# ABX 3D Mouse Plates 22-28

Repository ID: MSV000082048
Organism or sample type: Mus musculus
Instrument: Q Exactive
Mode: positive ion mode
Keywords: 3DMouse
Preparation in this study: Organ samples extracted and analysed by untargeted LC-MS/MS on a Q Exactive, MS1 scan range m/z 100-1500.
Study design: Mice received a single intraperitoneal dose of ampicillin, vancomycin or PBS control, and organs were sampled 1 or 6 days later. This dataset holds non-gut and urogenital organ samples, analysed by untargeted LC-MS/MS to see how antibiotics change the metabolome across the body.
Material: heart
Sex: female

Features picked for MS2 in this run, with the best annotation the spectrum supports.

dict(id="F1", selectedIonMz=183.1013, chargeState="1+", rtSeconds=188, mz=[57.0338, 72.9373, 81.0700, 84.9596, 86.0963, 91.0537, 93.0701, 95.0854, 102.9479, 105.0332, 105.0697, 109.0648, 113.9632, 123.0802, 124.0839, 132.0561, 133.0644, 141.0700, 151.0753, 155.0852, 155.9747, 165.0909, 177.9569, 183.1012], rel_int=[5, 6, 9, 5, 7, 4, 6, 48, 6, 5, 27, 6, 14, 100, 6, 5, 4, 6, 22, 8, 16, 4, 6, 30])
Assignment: Composition C10H15O3+; not identified further. Confidence 1.00.
Peak formulas, by exact mass: 183.1012 = C10H15O3+ (precursor); 165.0909 = C10H13O2+ loss of H2O; 151.0753 = C9H11O2+ loss of CH4O; 133.0644 = C9H9O+ loss of CH6O2; 123.0802 = C8H11O+ loss of C2H4O2; 109.0648 = C7H9O+ loss of C3H6O2; 105.0697 = C8H9+ loss of C2H6O3; 105.0332 = C7H5O+ loss of C3H10O2; 95.0854 = C7H11+ loss of C3H4O3; 93.0701 = C7H9+ loss of C3H6O3; 91.0537 = C7H7+ loss of C3H8O3; 81.0700 = C6H9+ loss of C4H6O3; 57.0338 = C3H5O+ loss of C7H10O2

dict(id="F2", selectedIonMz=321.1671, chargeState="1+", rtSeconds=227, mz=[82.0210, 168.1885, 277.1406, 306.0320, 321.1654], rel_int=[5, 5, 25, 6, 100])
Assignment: Composition C16H26NaO5+; not identified further. Confidence 0.92.
Peak formulas, by exact mass: 321.1654 = C16H26NaO5+ (precursor); 277.1406 = C14H22NaO4+ loss of C2H4O

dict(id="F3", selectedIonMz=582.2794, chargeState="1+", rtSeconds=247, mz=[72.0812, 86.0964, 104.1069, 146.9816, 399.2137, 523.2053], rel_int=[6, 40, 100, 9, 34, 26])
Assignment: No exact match. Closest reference: LPC O-16:1 ([M+Na]+ 502.3268), shifted by +79.9568 (+O3S). That gives C24H50NO9PS ([M+Na]+). The formula is firmer than the structure.
Peak formulas, by exact mass: 146.9816 = C2H5NaO4P+; 104.1069 = C5H14NO+; 86.0964 = C5H12N+
